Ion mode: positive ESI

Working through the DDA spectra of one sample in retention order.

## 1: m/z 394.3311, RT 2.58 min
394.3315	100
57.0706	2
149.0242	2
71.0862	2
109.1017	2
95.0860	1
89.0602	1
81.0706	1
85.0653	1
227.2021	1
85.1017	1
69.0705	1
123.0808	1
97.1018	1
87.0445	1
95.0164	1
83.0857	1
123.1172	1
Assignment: The ion is C22H45NNaO3+. Another ion of the same compound would help confirm this.

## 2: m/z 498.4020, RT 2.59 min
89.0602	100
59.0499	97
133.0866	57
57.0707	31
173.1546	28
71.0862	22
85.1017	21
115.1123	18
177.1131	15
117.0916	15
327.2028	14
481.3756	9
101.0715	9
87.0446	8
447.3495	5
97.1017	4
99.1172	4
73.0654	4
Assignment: Peaks explained: 133.0866 C6H13O3+, 89.0602 C4H9O2+, 59.0499 C3H7O+. Ion C25H56NO8+, likely [M+NH4]+ of C25H52O8; structure open. Likely class: Organooxygen compounds.
Candidates for C25H52O8 [M+NH4]+, with the chance of each: CCCCCCCCCCCOCCOCCOCCOCCOCCOCCOCCO 0.43 | CCCCCCCCCCOCC(C)OCCOCCOCCOCCOCCOCCO 0.04 | something else 0.53

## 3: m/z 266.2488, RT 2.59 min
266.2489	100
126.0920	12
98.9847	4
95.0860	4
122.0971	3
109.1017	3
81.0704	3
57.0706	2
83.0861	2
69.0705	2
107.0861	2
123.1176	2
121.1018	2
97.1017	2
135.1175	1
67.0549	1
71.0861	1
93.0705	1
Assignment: Main product ions: 126.0920 C7H12NO+, 122.0971 C8H12N+, 109.1017 C8H13+, 95.0860 C7H11+. The ion is C17H32NO+.

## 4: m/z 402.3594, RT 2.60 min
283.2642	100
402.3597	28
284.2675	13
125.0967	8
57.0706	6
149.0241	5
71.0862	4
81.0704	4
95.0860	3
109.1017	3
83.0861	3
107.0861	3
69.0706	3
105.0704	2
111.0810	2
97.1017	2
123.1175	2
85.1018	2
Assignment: Assigned ions: 283.2642 C18H35O2+, 125.0967 C8H13O+, 57.0706 C4H9+. The ion is C23H48NO4+.
Candidates for C23H48NO4 [M]+, with the chance of each: 2-hexadecanoyloxyethyl-bis(2-hydroxyethyl)-methylazanium, CCCCCCCCCCCCCCCC(=O)OCC[N+](C)(CCO)CCO 0.37 | something else 0.63

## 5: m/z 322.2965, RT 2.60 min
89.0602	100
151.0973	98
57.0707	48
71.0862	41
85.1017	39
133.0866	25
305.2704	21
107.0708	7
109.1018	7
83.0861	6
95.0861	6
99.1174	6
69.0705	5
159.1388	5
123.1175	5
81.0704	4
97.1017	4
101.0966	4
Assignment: Assigned ions: 151.0973 C6H15O4+, 57.0707 C4H9+. Ion C17H40NO4+, likely [M+NH4]+ of C17H36O4; structure open. Likely class: Organooxygen compounds.
Candidates for C17H36O4 [M+NH4]+, with the chance of each: 2-[2-(2-undecoxyethoxy)ethoxy]ethanol, CCCCCCCCCCCOCCOCCOCCO 0.55 | something else 0.45

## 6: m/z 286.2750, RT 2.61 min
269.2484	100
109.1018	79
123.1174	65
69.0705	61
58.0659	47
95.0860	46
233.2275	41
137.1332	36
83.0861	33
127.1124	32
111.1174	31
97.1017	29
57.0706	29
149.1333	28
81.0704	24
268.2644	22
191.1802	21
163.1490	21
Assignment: Fragment formulas: 269.2484 C17H33O2+, 123.1174 C9H15+, 109.1018 C8H13+, 95.0860 C7H11+, 69.0705 C5H9+, 58.0659 C3H8N+. The ion is C17H36NO2+.

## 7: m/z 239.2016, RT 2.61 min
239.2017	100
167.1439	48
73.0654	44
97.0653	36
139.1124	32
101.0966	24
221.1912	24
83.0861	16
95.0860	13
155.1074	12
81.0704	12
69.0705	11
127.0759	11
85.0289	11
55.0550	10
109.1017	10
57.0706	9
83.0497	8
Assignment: Assigned ions: 167.1439 C11H19O+, 97.0653 C6H9O+, 73.0654 C4H9O+. The ion is C15H27O2+.

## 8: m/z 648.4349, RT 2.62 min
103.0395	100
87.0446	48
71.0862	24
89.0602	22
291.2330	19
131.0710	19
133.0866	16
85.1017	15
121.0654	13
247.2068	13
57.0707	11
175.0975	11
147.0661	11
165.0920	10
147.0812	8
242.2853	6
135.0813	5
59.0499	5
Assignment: Fragment formulas: 103.0395 C4H7O3+, 87.0446 C4H7O2+, 71.0862 C5H11+. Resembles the [M+NH4]+ spectrum of Nonoxynol-9 (CCCCCCCCCc1ccc(OCCOCCOCCOCCOCCOCCOCCOCCOCCO)cc1, m/z 634.4525); the precursor differs by +O -H2. So [M+NH4]+ of C33H58O11. Likely change: CH2 oxidized to a carbonyl. The formula is firmer than the structure.

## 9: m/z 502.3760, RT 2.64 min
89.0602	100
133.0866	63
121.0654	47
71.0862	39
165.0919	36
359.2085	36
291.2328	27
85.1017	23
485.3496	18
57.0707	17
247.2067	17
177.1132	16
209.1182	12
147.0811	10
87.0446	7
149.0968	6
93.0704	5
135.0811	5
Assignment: Peaks explained: 165.0919 C10H13O2+, 121.0654 C8H9O+, 71.0862 C5H11+. The ion is C27H52NO7+. Likely class: Benzene and substituted derivatives.

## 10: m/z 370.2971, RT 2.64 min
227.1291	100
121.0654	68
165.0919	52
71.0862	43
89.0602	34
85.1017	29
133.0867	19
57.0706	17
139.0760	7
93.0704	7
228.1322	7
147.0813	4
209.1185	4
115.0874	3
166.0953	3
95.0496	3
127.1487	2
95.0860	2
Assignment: Main product ions: 227.1291 C12H19O4+, 165.0919 C10H13O2+, 121.0654 C8H9O+, 85.1017 C6H13+, 71.0862 C5H11+, 57.0706 C4H9+. Ion C21H40NO4+, likely [M+NH4]+ of C21H36O4; structure open. Likely class: Phenol ethers.
Candidates for C21H36O4 [M+NH4]+, with the chance of each: CCCCCCC(C)(C)c1ccc(OCCOCCOCCO)cc1 0.29 | something else 0.71

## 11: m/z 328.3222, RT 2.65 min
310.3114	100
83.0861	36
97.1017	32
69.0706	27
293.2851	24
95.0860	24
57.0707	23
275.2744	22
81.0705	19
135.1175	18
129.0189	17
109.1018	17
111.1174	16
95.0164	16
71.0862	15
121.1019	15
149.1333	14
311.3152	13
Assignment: Peaks explained: 310.3114 C20H40NO+, 83.0861 C6H11+. The ion is C20H42NO2+.

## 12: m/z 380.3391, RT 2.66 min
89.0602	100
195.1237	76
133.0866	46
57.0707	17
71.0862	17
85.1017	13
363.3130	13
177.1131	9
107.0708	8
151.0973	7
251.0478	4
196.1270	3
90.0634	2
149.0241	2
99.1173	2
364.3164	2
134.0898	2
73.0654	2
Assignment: Assigned ions: 363.3130 C20H43O5+, 195.1237 C8H19O5+, 107.0708 C4H11O3+, 85.1017 C6H13+, 71.0862 C5H11+, 57.0707 C4H9+. 3,6,9,12-Tetraoxatetracosan-1-ol, CCCCCCCCCCCCOCCOCCOCCOCCO or a close isomer (C20H42O5, [M+NH4]+). Likely class: Organooxygen compounds.
Candidates for C20H42O5 [M+NH4]+, with the chance of each: 3,6,9,12-Tetraoxatetracosan-1-ol, CCCCCCCCCCCCOCCOCCOCCOCCO 0.40 | 2-[2-[2-[2-(5-methylundecoxy)ethoxy]ethoxy]ethoxy]ethanol, CCCCCCC(C)CCCCOCCOCCOCCOCCO 0.05 | something else 0.55

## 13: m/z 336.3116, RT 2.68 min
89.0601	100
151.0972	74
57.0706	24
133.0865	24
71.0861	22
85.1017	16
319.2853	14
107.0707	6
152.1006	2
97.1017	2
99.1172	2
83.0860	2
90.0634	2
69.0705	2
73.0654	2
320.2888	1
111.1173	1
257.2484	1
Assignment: Fragment formulas: 151.0972 C6H15O4+, 85.1017 C6H13+, 71.0861 C5H11+, 57.0706 C4H9+. Triethylene Glycol Monododecyl Ether, CCCCCCCCCCCCOCCOCCOCCO or a close isomer (C18H38O4, [M+NH4]+). Likely class: Organooxygen compounds.
Candidates for C18H38O4 [M+NH4]+, with the chance of each: Triethylene Glycol Monododecyl Ether, CCCCCCCCCCCCOCCOCCOCCO 0.35 | 2-[2-[2-(10-methylundecoxy)ethoxy]ethoxy]ethanol, CC(C)CCCCCCCCCOCCOCCOCCO 0.06 | 2-[2-[2-(3-methylundecoxy)ethoxy]ethoxy]ethanol, CCCCCCCCC(C)CCOCCOCCOCCO 0.05 | 2-[2-[2-(9-methylundecoxy)ethoxy]ethoxy]ethanol, CCC(C)CCCCCCCCOCCOCCOCCO 0.04 | 2-[2-[2-(5-methylundecoxy)ethoxy]ethoxy]ethanol, CCCCCCC(C)CCCCOCCOCCOCCO 0.03 | something else 0.47

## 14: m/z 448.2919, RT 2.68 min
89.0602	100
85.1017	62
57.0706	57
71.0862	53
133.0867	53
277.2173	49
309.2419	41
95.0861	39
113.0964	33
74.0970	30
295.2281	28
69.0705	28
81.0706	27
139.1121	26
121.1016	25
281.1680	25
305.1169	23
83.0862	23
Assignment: Main product ions: 89.0602 C4H9O2+, 85.1017 C6H13+, 57.0706 C4H9+. The ion is C22H42NO8+.

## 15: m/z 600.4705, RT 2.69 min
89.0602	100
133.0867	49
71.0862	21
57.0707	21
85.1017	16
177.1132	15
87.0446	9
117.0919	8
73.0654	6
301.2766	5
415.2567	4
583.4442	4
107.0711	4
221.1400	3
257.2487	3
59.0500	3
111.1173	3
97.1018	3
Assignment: Fragments: 133.0867 C6H13O3+, 89.0602 C4H9O2+, 71.0862 C5H11+. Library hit: Polidocanol; C30H62O10; [M+NH4]+; C(COCCOCCOCCCCCCCCCCCC)OCCOCCOCCOCCOCCOCCO. The spectrum does not place double bonds or branches.

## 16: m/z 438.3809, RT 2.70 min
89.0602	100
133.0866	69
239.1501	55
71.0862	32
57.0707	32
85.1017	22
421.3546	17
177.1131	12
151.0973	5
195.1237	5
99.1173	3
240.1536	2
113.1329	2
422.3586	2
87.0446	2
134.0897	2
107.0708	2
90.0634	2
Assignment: Assigned ions: 239.1501 C10H23O6+, 71.0862 C5H11+. Ion C23H52NO6+, likely [M+NH4]+ of C23H48O6; structure open. Likely class: Organooxygen compounds.
Candidates for C23H48O6 [M+NH4]+, with the chance of each: 2-[2-[2-[2-(2-tridecoxyethoxy)ethoxy]ethoxy]ethoxy]ethanol, CCCCCCCCCCCCCOCCOCCOCCOCCOCCO 0.30 | CCCCCCCCCCCC(C)OCCOCCOCCOCCOCCO (in silico) 0.07 | something else 0.63

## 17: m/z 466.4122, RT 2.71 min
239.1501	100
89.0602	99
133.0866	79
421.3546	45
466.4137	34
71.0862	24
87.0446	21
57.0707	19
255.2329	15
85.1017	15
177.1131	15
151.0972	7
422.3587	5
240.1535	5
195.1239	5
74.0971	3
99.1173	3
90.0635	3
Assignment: Fragment formulas: 421.3546 C23H49O6+, 239.1501 C10H23O6+. Ion C25H56NO6+, likely [M+NH4]+ of C25H52O6; structure open. Likely class: Organooxygen compounds.
Candidates for C25H52O6 [M+NH4]+, with the chance of each: CCCCCCCCCCCCCCCOCCOCCOCCOCCOCCO 0.44 | something else 0.56

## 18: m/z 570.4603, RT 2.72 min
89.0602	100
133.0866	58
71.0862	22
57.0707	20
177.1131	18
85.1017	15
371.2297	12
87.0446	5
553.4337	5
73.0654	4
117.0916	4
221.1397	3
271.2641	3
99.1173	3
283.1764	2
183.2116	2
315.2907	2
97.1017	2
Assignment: Fragments: 133.0866 C6H13O3+, 89.0602 C4H9O2+. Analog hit: Polidocanol | CCCCCCCCCCCCOCCOCCOCCOCCOCCOCCOCCOCCOCCO | [M+NH4]+ | delta -30.0106 | -CH2O. Likely C29H60O9, observed as [M+NH4]+. Treat the relationship as a lead only.

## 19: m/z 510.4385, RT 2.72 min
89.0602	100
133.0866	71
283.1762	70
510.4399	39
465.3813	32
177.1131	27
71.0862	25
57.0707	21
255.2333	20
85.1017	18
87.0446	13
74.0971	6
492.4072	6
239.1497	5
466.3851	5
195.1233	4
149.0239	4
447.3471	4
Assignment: Fragments: 465.3813 C25H53O7+, 283.1762 C12H27O7+, 255.2333 C16H31O2+, 85.1017 C6H13+, 71.0862 C5H11+, 57.0707 C4H9+. Ion C27H60NO7+, likely [M+NH4]+ of C27H56O7; structure open.
Candidates for C27H56O7 [M+NH4]+, with the chance of each: CCCCCCCCCCCCCCCOCCOCCOCCOCCOCCOCCO 0.46 | something else 0.54

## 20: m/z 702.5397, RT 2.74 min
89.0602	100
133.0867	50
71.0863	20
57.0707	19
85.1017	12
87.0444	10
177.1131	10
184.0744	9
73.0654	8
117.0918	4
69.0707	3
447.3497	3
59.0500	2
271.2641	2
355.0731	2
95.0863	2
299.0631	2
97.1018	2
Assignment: Fragments: 133.0867 C6H13O3+, 89.0602 C4H9O2+, 71.0863 C5H11+. Ion C35H76NO12+, likely [M+NH4]+ of C35H72O12; structure open.
Candidates for C35H72O12 [M+NH4]+, with the chance of each: CCCCCCCCCCCCCOCCOCCOCCOCCOCCOCCOCCOCCOCCOCCOCCO 0.30 | CC(C)CCCCCCCCCCOCCOCCOCCOCCOCCOCCOCCOCCOCCOCCOCCO 0.08 | something else 0.62
